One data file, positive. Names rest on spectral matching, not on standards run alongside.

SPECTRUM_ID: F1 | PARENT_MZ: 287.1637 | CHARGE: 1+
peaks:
69.033,7 (C4H5O+)
79.054,4 (C6H7+)
81.070,7 (C6H9+)
91.054,5 (C7H7+ (C11H16O3 lost))
93.070,7 (C7H9+ (C11H14O3 lost))
105.070,8 (C8H9+ (C10H14O3 lost))
109.101,4 (C8H13+ (C10H10O3 lost))
113.059,100 (C6H9O2+ (C12H14O lost))
133.101,12 (C10H13+ (C8H10O3 lost))
135.117,6 (C10H15+ (C8H8O3 lost))
139.039,13 (C7H7O3+ (C11H16 lost))
165.054,94 (C9H9O3+ (C9H14 lost))
191.070,7 (C11H11O3+ (C7H12 lost))
204.114,5
205.086,8 (C12H13O3+ (C6H10 lost))
209.132,6 (C16H17+ (C2H6O3 lost))
219.101,6 (C13H15O3+ (C5H8 lost))
231.101,13 (C14H15O3+ (C4H8 lost))
232.109,15 (C14H16O3+•)
233.116,5 (C14H17O3+ (C4H6 lost))
255.137,5 (C17H19O2+ (CH4O lost))
287.164,60 (C18H23O3+ precursor)
Call: Composition C18H23O3+; not identified further. tR 6.0 min.

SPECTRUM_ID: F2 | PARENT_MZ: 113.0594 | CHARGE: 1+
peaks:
68.050,3
69.033,61 (C4H5O+ (C2H4O lost))
69.070,3 (C5H9+ (CO2 lost))
70.029,4
70.065,3
79.054,4
96.081,7
113.059,100 (C6H9O2+ precursor)
Call: Composition C6H9O2+; not identified further. Possibly formed in the source. tR 6.0 min.

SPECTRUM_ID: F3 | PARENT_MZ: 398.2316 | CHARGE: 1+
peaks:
84.044,31 (C4H6NO+)
105.070,22 (C8H9+)
152.034,29 (C7H6NO3+)
159.116,24 (C12H15+)
161.132,19 (C12H17+)
166.086,33 (C9H12NO2+)
170.045,21 (C7H8NO4+)
173.132,33 (C13H17+)
188.055,48
199.148,22 (C15H19+ (C9H13NO4 lost))
210.112,74 (C11H16NO3+ (C13H16O lost))
227.179,30 (C17H23+ (C7H9NO4 lost))
229.195,33 (C17H25+ (C7H7NO4 lost))
253.195,34 (C19H25+ (C5H7NO4 lost))
286.143,18 (C17H20NO3+ (C7H12O lost))
304.154,88 (C17H22NO4+ (C7H10 lost))
326.210,20 (C21H28NO2+ (C3H4O2 lost))
354.206,20 (C22H28NO3+ (C2H4O lost))
370.237,100 (C23H32NO3+ (CO lost))
371.240,19
380.221,22 (C24H30NO3+ (H2O lost))
398.231,61 (C24H32NO4+ precursor)
Call: Ion C24H32NO4+, likely [M+H]+ of C24H31NO4; structure open. tR 5.9 min.
Structure candidates for C24H31NO4 [M+H]+, most likely first: Altercrasin E, CC=CC1C=C2C=CC3CC(C)CCC3C2(C)C(=O)C12C(=O)NC(C(C)O)C2=O (0.10); CC=CC=CC1C=CC2CC(C)C=CC2C1(C)C(O)=C1C(=O)NC(C(C)O)C1=O (in silico) (0.10); something else (0.80)

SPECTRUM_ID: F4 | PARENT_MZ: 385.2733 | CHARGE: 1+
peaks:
81.070,78 (C6H9+)
93.070,37 (C7H9+)
95.085,69 (C7H11+)
105.070,32 (C8H9+)
107.085,51 (C8H11+)
109.101,45 (C8H13+)
119.085,35 (C9H11+)
121.101,49 (C9H13+)
123.117,47 (C9H15+)
133.101,28 (C10H13+)
135.117,55 (C10H15+)
145.101,34 (C11H13+)
147.117,32 (C11H15+)
149.132,34 (C11H17+)
159.116,42 (C12H15+)
173.132,29 (C13H17+)
188.055,64
215.179,28 (C16H23+ (C9H14O3 lost))
231.138,50 (C15H19O2+ (C10H18O lost))
284.257,29
367.262,100 (C25H35O2+ (H2O lost))
385.273,68 (C25H37O3+ precursor)
Call: Composition C25H37O3+; not identified further. tR 6.0 min.

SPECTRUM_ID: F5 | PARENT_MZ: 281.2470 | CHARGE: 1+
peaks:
55.054,34 (C4H7+)
57.070,36 (C4H9+)
67.054,27 (C5H7+)
69.070,100 (C5H9+)
71.085,26 (C5H11+)
81.070,65 (C6H9+)
83.085,94 (C6H11+ (C12H22O2 lost))
95.085,69 (C7H11+ (C11H22O2 lost))
97.101,84 (C7H13+ (C11H20O2 lost))
107.085,25 (C8H11+ (C10H22O2 lost))
109.101,44 (C8H13+ (C10H20O2 lost))
111.117,37 (C8H15+ (C10H18O2 lost))
119.085,21 (C9H11+ (C9H22O2 lost))
121.101,23 (C9H13+ (C9H20O2 lost))
123.117,23 (C9H15+ (C9H18O2 lost))
133.101,33 (C10H13+ (C8H20O2 lost))
135.117,19 (C10H15+ (C8H18O2 lost))
147.116,32 (C11H15+ (C7H18O2 lost))
151.111,18 (C10H15O+ (C8H18O lost))
161.132,22
245.226,38 (C18H29+ (2 H2O lost))
263.237,33 (C18H31O+ (H2O lost))
Call: Composition C18H33O2+; not identified further. tR 6.0 min.

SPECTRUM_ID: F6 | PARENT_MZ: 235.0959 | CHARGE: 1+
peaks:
119.085,2 (C9H11+ (C4H4O4 lost))
147.116,2 (C11H15+ (C2O4 lost))
157.101,3 (C12H13+ (CH2O4 lost))
159.116,4
161.096,4 (C11H13O+ (C2H2O3 lost))
175.075,6 (C11H11O2+ (C2H4O2 lost))
175.111,4
185.060,3 (C12H9O2+ (CH6O2 lost))
185.095,3
189.091,7 (C12H13O2+ (CH2O2 lost))
189.127,3
191.070,55 (C11H11O3+ (C2H4O lost))
192.073,4
217.085,21 (C13H13O3+ (H2O lost))
235.096,100 (C13H15O4+ precursor)
Call: Composition C13H15O4+; not identified further. tR 5.9 min.

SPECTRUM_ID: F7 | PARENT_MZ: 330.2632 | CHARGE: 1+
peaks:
55.054,28 (C4H7+)
67.054,81 (C5H7+)
69.070,57 (C5H9+)
79.054,32 (C6H7+)
81.070,100 (C6H9+)
83.085,37 (C6H11+)
93.070,63 (C7H9+)
95.085,65 (C7H11+)
107.085,42 (C8H11+)
109.101,83 (C8H13+)
119.085,31 (C9H11+)
121.101,48 (C9H13+)
123.117,34 (C9H15+)
135.117,28 (C10H15+ (C8H21NO4 lost))
139.112,39 (C9H15O+ (C9H21NO3 lost))
167.089,42
173.117,68 (C9H17O3+ (C9H19NO lost))
277.216,85 (C18H29O2+ (2 H2O + NH3 lost))
293.193,49
295.226,37 (C18H31O3+ (H2O + NH3 lost))
311.203,75
312.206,36
Call: Ion C18H36NO4+, likely [M+NH4]+ of C18H32O4; structure open. tR 5.8 min.

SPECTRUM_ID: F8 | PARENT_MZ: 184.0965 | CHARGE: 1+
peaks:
67.054,2 (C5H7+ (C4H7NO3 lost))
72.081,2 (C4H10N+ (C5H4O3 lost))
81.070,5 (C6H9+ (C3H5NO3 lost))
83.049,3 (C5H7O+ (C4H7NO2 lost))
93.070,3 (C7H9+ (C2H5NO3 lost))
97.065,4 (C6H9O+ (C3H5NO2 lost))
111.080,3 (C7H11O+ (C2H3NO2 lost))
121.065,3 (C8H9O+ (CH5NO2 lost))
121.101,6
123.117,2
124.076,2 (C7H10NO+ (C2H4O2 lost))
125.060,27 (C7H9O2+ (C2H5NO lost))
139.075,37 (C8H11O2+ (CH3NO lost))
141.054,17 (C7H9O3+ (C2H5N lost))
142.050,4 (C6H8NO3+ (C3H6 lost))
142.086,4 (C7H12NO2+ (C2H2O lost))
157.086,6 (C8H13O3+ (HCN lost))
165.091,2
166.086,10 (C9H12NO2+ (H2O lost))
167.070,23 (C9H11O3+ (NH3 lost))
167.106,4
184.096,100 (C9H14NO3+ precursor)
Call: Ion C9H14NO3+, likely [M+H]+ of C9H13NO3; structure open. tR 5.9 min.
Structure candidates for C9H13NO3 [M+H]+, most likely first: 3-Aipta, CC(=O)C1=C(O)C(C(C)C)NC1=O (0.20); something else (0.80)

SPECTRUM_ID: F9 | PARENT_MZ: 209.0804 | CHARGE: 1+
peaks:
84.960,25
85.028,8 (C4H5O2+ (C7H8O2 lost))
102.970,5
120.080,6
125.059,8 (C7H9O2+ (C4H4O2 lost))
125.986,5
135.117,4
143.996,12
149.059,16 (C9H9O2+ (C2H4O2 lost))
149.132,4
151.039,100 (C8H7O3+ (C3H6O lost))
152.042,5
154.049,19
167.013,4
167.070,67 (C9H11O3+ (C2H2O lost))
191.070,17 (C11H11O3+ (H2O lost))
209.080,28 (C11H13O4+ precursor)
Call: Ion C11H13O4+, likely [M+H]+ of C11H12O4; structure open. tR 6.1 min.
Structure candidates for C11H12O4 [M+H]+, most likely first: Cc1cc(O)cc2c1C(=O)CC(C)(O)O2 (in silico) (0.08); 1-(2,4-dihydroxy-6-methylphenyl)butane-1,3-dione, CC(=O)CC(=O)c1c(C)cc(O)cc1O (0.07); 2,5-dihydroxy-2,8-dimethyl-3H-chromen-4-one, Cc1ccc(O)c2c1OC(C)(O)CC2=O (0.03); 2,5-dihydroxy-2,6-dimethyl-3H-chromen-4-one, Cc1ccc2c(c1O)C(=O)CC(C)(O)O2 (0.03); something else (0.79)

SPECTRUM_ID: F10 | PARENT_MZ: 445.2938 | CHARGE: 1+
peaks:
123.080,5 (C8H11O+)
203.143,6 (C14H19O+)
219.174,6 (C15H23O+)
285.184,20 (C19H25O2+ (C8H16O3 lost))
313.215,22 (C21H29O2+ (C6H12O3 lost))
341.210,5 (C22H29O3+ (C5H12O2 lost))
369.241,4 (C24H33O3+ (C3H8O2 lost))
391.262,16 (C27H35O2+ (3 H2O lost))
409.273,100 (C27H37O3+ (2 H2O lost))
410.276,19
427.283,33 (C27H39O4+ (H2O lost))
428.286,6
445.294,40 (C27H41O5+ precursor)
Call: Composition C27H41O5+; not identified further. tR 5.9 min.

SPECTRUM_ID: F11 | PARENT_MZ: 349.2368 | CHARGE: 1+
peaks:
69.070,20 (C5H9+)
81.070,25 (C6H9+)
93.070,15 (C7H9+)
95.049,29 (C6H7O+)
95.085,31 (C7H11+)
107.085,22 (C8H11+)
109.101,89 (C8H13+)
121.101,29 (C9H13+)
123.044,29 (C7H7O2+)
123.117,13 (C9H15+)
135.117,30 (C10H15+)
141.054,37 (C7H9O3+)
189.164,22 (C14H21+ (C7H12O4 lost))
191.179,33 (C14H23+ (C7H10O4 lost))
221.116,25 (C13H17O3+ (C8H16O lost))
231.138,14 (C15H19O2+ (C6H14O2 lost))
249.148,16 (C15H21O3+ (C6H12O lost))
263.164,14 (C16H23O3+ (C5H10O lost))
295.205,30 (C21H27O+ (3 H2O lost))
313.215,51 (C21H29O2+ (2 H2O lost))
331.226,100 (C21H31O3+ (H2O lost))
349.237,22 (C21H33O4+ precursor)
Call: Composition C21H33O4+; not identified further. Likely class: Prenol lipids. tR 5.9 min.

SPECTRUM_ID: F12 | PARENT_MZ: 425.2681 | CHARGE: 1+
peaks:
95.085,6 (C7H11+)
109.065,5 (C7H9O+)
109.101,4 (C8H13+)
121.065,18 (C8H9O+)
123.080,8 (C8H11O+)
137.096,5 (C9H13O+)
165.091,7 (C10H13O2+)
173.096,6 (C12H13O+)
179.106,10 (C11H15O2+)
185.132,4 (C14H17+)
199.148,4 (C15H19+)
209.132,6 (C16H17+)
227.143,64 (C16H19O+ (C11H18O3 lost))
228.146,7
265.158,6 (C19H21O+ (C8H16O3 lost))
283.169,5 (C19H23O2+ (C8H14O2 lost))
311.200,24 (C21H27O2+ (C6H10O2 lost))
339.195,5 (C22H27O3+ (C5H10O lost))
389.245,8
407.257,100 (C27H35O3+ (H2O lost))
408.260,19
425.265,24 (C27H37O4+ precursor)
Call: Composition C27H37O4+; not identified further. tR 5.9 min.

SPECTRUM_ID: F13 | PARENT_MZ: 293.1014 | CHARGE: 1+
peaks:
81.070,5
99.044,5
109.065,12
137.059,16
165.127,8
201.091,8 (C13H13O2+ (C2H4O4 lost))
213.091,5 (C14H13O2+ (CH4O4 lost))
215.143,9
229.085,23 (C14H13O3+ (CH2O2 + H2O lost))
231.101,5 (C14H15O3+ (CH2O3 lost))
239.070,6 (C15H11O3+ (3 H2O lost))
243.138,5
257.080,100 (C15H13O4+ (2 H2O lost))
258.084,8
275.091,33 (C15H15O5+ (H2O lost))
275.200,5
293.102,5 (C15H17O6+ precursor)
Call: [M+H]+ of C15H16O6. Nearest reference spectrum Altenuene, c12cc(OC)cc(O)c1C(=O)OC1(C)CC(O)C(O)C=C21; the fit is partial, so an isomer is as likely. Belongs to Organoheterocyclic compounds / Benzopyrans. tR 5.9 min.

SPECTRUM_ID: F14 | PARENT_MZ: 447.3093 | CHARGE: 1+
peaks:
67.054,17 (C5H7+)
85.065,82 (C5H9O+)
95.049,15 (C6H7O+)
113.059,83 (C6H9O2+)
143.106,9 (C8H15O2+)
159.117,17 (C12H15+)
251.179,16
267.174,12
269.189,100 (C19H25O+ (C8H18O4 lost))
270.193,12
281.225,9 (C21H29+ (C6H14O5 lost))
283.205,12 (C20H27O+ (C7H16O4 lost))
299.236,20 (C21H31O+ (C6H12O4 lost))
371.257,13 (C24H35O3+ (C3H8O2 lost))
392.066,8
393.278,16 (C27H37O2+ (3 H2O lost))
410.276,8
411.288,49 (C27H39O3+ (2 H2O lost))
412.292,8
429.299,67 (C27H41O4+ (H2O lost))
430.302,13
447.309,55 (C27H43O5+ precursor)
Call: Composition C27H43O5+; not identified further. Likely class: Steroids and steroid derivatives. tR 5.9 min.

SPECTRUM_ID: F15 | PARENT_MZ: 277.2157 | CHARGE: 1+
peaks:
67.054,20 (C5H7+)
69.070,10 (C5H9+)
79.054,18 (C6H7+ (C12H22O2 lost))
81.070,33 (C6H9+ (C12H20O2 lost))
93.070,41 (C7H9+ (C11H20O2 lost))
95.085,29 (C7H11+ (C11H18O2 lost))
107.085,29 (C8H11+ (C10H18O2 lost))
109.101,18 (C8H13+ (C10H16O2 lost))
119.085,10 (C9H11+ (C9H18O2 lost))
121.101,30 (C9H13+ (C9H16O2 lost))
123.117,12 (C9H15+ (C9H14O2 lost))
133.101,17 (C10H13+ (C8H16O2 lost))
135.117,38 (C10H15+ (C8H14O2 lost))
147.116,10 (C11H15+ (C7H14O2 lost))
149.132,29 (C11H17+ (C7H12O2 lost))
163.148,13 (C12H19+ (C6H10O2 lost))
203.070,14
217.085,21
231.065,29
259.060,34
259.205,11 (C18H27O+ (H2O lost))
277.216,100 (C18H29O2+ precursor)
Call: Composition C18H29O2+; not identified further. Likely class: Fatty Acyls. tR 6.0 min.

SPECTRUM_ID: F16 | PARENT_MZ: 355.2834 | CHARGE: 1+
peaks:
67.054,53 (C5H7+)
69.070,34 (C5H9+)
81.070,99 (C6H9+)
83.085,39 (C6H11+)
93.070,23 (C7H9+)
95.085,100 (C7H11+)
97.101,29 (C7H13+)
107.085,26 (C8H11+)
109.101,68 (C8H13+)
119.085,18 (C9H11+)
121.101,41 (C9H13+)
123.117,46 (C9H15+)
133.101,28 (C10H13+)
135.116,28 (C10H15+)
147.117,22 (C11H15+)
149.132,30 (C11H17+)
161.132,28 (C12H17+ (C9H22O4 lost))
163.148,27 (C12H19+ (C9H20O4 lost))
175.148,21 (C13H19+ (C8H20O4 lost))
245.226,85 (C18H29+ (C3H10O4 lost))
263.236,93 (C18H31O+ (C3H8O3 lost))
337.273,58 (C21H37O3+ (H2O lost))
Call: Composition C21H39O4+; not identified further. tR 6.1 min.

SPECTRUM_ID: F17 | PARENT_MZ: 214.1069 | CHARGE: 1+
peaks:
57.070,11 (C4H9+ (C6H7NO4 lost))
85.065,7 (C5H9O+ (C5H7NO3 lost))
86.096,6 (C5H12N+ (C5H4O4 lost))
172.096,100 (C8H14NO3+ (C2H2O lost))
173.100,4
196.096,5 (C10H14NO3+ (H2O lost))
214.107,23 (C10H16NO4+ precursor)
Call: Composition C10H16NO4+; not identified further. tR 5.8 min.

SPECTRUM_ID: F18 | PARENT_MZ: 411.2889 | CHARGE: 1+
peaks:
67.054,14 (C5H7+)
71.049,12 (C4H7O+)
85.065,52 (C5H9O+)
95.085,7 (C7H11+)
109.101,10 (C8H13+)
113.060,29 (C6H9O2+)
119.085,6 (C9H11+)
121.101,7 (C9H13+)
145.101,9 (C11H13+)
147.117,7 (C11H15+)
157.101,6 (C12H13+)
159.117,19 (C12H15+)
182.117,12
214.107,16
251.179,19 (C19H23+ (C8H16O3 lost))
269.190,100 (C19H25O+ (C8H14O2 lost))
270.193,13
297.221,11 (C21H29O+ (C6H10O2 lost))
299.236,7 (C21H31O+ (C6H8O2 lost))
393.277,16 (C27H37O2+ (H2O lost))
394.276,7
411.287,49 (C27H39O3+ precursor)
Call: Composition C27H39O3+; not identified further. Likely class: Steroids and steroid derivatives. tR 5.9 min.

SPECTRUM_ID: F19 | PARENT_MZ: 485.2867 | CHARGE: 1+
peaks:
95.049,1 (C6H7O+)
113.060,1 (C6H9O2+)
123.080,1 (C8H11O+)
151.075,1 (C9H11O2+)
185.153,1 (C11H21O2+)
221.078,1 (C10H14NaO4+)
283.169,1 (C19H23O2+)
300.068,1
311.200,1 (C21H27O2+ (C6H15NaO4 lost))
407.257,2 (C27H35O3+ (H7NaO3 lost))
423.136,1
425.268,1 (C27H37O4+ (H5NaO2 lost))
445.293,1
450.096,5
467.276,10 (C27H40NaO5+ (H2O lost))
468.107,3
468.280,2
470.101,1
485.286,100 (C27H42NaO6+ precursor)
Call: Ion C27H42NaO6+, likely [M+Na]+ of C27H42O6; structure open. Likely class: Steroids and steroid derivatives. tR 5.8 min.

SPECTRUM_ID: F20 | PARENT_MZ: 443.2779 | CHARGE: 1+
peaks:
67.054,4 (C5H7+)
85.065,14 (C5H9O+)
95.049,6 (C6H7O+)
95.085,5 (C7H11+)
113.059,14 (C6H9O2+)
189.091,7 (C12H13O2+)
265.158,4 (C19H21O+ (C8H18O4 lost))
283.169,100 (C19H23O2+ (C8H16O3 lost))
284.172,12
367.226,18 (C24H31O3+ (C3H8O2 lost))
425.267,30 (C27H37O4+ (H2O lost))
426.270,5
443.277,10 (C27H39O5+ precursor)
Call: Composition C27H39O5+; not identified further. tR 6.0 min.

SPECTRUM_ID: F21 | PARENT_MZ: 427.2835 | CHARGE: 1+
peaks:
69.070,7 (C5H9+)
81.070,7 (C6H9+)
95.049,7 (C6H7O+)
95.085,8 (C7H11+)
109.101,7 (C8H13+)
121.065,16 (C8H9O+)
123.080,8 (C8H11O+)
137.096,8 (C9H13O+)
165.091,11 (C10H13O2+)
179.106,13 (C11H15O2+)
227.142,8 (C16H19O+)
229.158,24 (C16H21O+ (C11H18O3 lost))
267.174,11 (C19H23O+ (C8H16O3 lost))
269.189,8 (C19H25O+ (C8H14O3 lost))
285.184,6 (C19H25O2+ (C8H14O2 lost))
313.215,27 (C21H29O2+ (C6H10O2 lost))
385.233,8
391.261,11 (C27H35O2+ (2 H2O lost))
408.258,11
409.272,100 (C27H37O3+ (H2O lost))
410.276,20
427.280,46 (C27H39O4+ precursor)
Call: Composition C27H39O4+; not identified further. tR 6.1 min.

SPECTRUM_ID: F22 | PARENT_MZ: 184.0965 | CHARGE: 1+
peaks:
67.054,2 (C5H7+ (C4H7NO3 lost))
72.081,2 (C4H10N+ (C5H4O3 lost))
81.070,6 (C6H9+ (C3H5NO3 lost))
83.049,3 (C5H7O+ (C4H7NO2 lost))
86.096,2 (C5H12N+ (C4H2O3 lost))
93.070,3 (C7H9+ (C2H5NO3 lost))
97.065,4 (C6H9O+ (C3H5NO2 lost))
111.080,2 (C7H11O+ (C2H3NO2 lost))
121.065,4 (C8H9O+ (CH5NO2 lost))
121.101,6
123.117,2
124.075,2 (C7H10NO+ (C2H4O2 lost))
125.059,28 (C7H9O2+ (C2H5NO lost))
139.075,36 (C8H11O2+ (CH3NO lost))
141.054,14 (C7H9O3+ (C2H5N lost))
142.049,5 (C6H8NO3+ (C3H6 lost))
142.086,5 (C7H12NO2+ (C2H2O lost))
157.086,6 (C8H13O3+ (HCN lost))
166.086,9 (C9H12NO2+ (H2O lost))
167.070,21 (C9H11O3+ (NH3 lost))
167.106,4
184.096,100 (C9H14NO3+ precursor)
Call: Ion C9H14NO3+, likely [M+H]+ of C9H13NO3; structure open. tR 6.1 min.
Structure candidates for C9H13NO3 [M+H]+, most likely first: 3-Aipta, CC(=O)C1=C(O)C(C(C)C)NC1=O (0.20); something else (0.80)

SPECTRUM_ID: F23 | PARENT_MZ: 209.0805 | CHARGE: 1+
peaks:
84.960,24
85.028,7 (C4H5O2+ (C7H8O2 lost))
102.970,6
120.081,6
125.060,7 (C7H9O2+ (C4H4O2 lost))
125.986,4
143.997,11
149.059,16 (C9H9O2+ (C2H4O2 lost))
151.039,100 (C8H7O3+ (C3H6O lost))
152.042,4
154.050,17
167.013,4
167.070,64 (C9H11O3+ (C2H2O lost))
191.070,17 (C11H11O3+ (H2O lost))
209.081,26 (C11H13O4+ precursor)
Call: Ion C11H13O4+, likely [M+H]+ of C11H12O4; structure open. tR 5.9 min.
Structure candidates for C11H12O4 [M+H]+, most likely first: Cc1cc(O)cc2c1C(=O)CC(C)(O)O2 (in silico) (0.08); 1-(2,4-dihydroxy-6-methylphenyl)butane-1,3-dione, CC(=O)CC(=O)c1c(C)cc(O)cc1O (0.07); 2,5-dihydroxy-2,8-dimethyl-3H-chromen-4-one, Cc1ccc(O)c2c1OC(C)(O)CC2=O (0.03); 2,5-dihydroxy-2,6-dimethyl-3H-chromen-4-one, Cc1ccc2c(c1O)C(=O)CC(C)(O)O2 (0.03); something else (0.79)

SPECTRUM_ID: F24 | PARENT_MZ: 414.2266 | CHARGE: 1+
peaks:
100.039,6 (C4H6NO2+)
105.070,11 (C8H9+)
119.085,100 (C9H11+)
144.065,4 (C6H10NO3+)
161.132,11 (C12H17+)
164.070,24 (C9H10NO2+)
166.086,7 (C9H12NO2+)
169.101,5 (C13H13+)
173.132,8 (C13H17+)
180.065,5 (C9H10NO3+)
182.081,10 (C9H12NO3+)
211.148,4 (C16H19+)
212.091,6 (C10H14NO4+)
224.091,5 (C11H14NO4+ (C13H18O lost))
225.163,10 (C17H21+ (C7H11NO5 lost))
226.107,14 (C11H16NO4+ (C13H16O lost))
253.158,5 (C18H21O+ (C6H11NO4 lost))
271.205,7 (C19H27O+ (C5H5NO4 lost))
328.190,7 (C20H26NO3+ (C4H6O2 lost))
368.221,5 (C23H30NO3+ (CH2O2 lost))
386.232,14 (C23H32NO4+ (CO lost))
414.227,17 (C24H32NO5+ precursor)
Call: Composition C24H32NO5+; not identified further. tR 5.9 min.

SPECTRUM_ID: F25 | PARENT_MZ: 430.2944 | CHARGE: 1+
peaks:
85.065,21
113.059,20
119.085,8 (C9H11+)
145.101,8 (C11H13+)
161.132,14 (C12H17+)
170.117,28 (C9H16NO2+)
182.117,25 (C10H16NO2+)
213.163,8 (C16H21+)
214.107,100 (C10H16NO4+)
253.195,16
267.174,8
269.189,33
270.193,9
271.205,31
340.226,10 (C22H30NO2+ (C4H10O2 lost))
358.237,11 (C22H32NO3+ (C4H8O lost))
393.277,8
394.274,18 (C26H36NO2+ (2 H2O lost))
411.288,27
412.285,82 (C26H38NO3+ (H2O lost))
413.293,18
430.297,21 (C26H40NO4+ precursor)
Call: [M+H]+ of C26H39NO4; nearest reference CCC(C)c1c(O)c(C(=O)C2C3C(C)CC(C)CC3C=CC2C2(C)OC2C)c(O)n1C, or a close isomer. tR 6.2 min.

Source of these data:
Organism or sample type: Alternaria
Instrument: Q Exactive
Preparation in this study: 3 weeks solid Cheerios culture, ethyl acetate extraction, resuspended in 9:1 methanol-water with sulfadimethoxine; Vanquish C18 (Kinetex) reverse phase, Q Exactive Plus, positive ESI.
Material: fungal culture extract
Method: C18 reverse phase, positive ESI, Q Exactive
Extract: ethyl acetate
Time: 3 weeks
Study: Chemical and Genetic Fungal Diversity
Tags: LCMS, ALTERNARIA
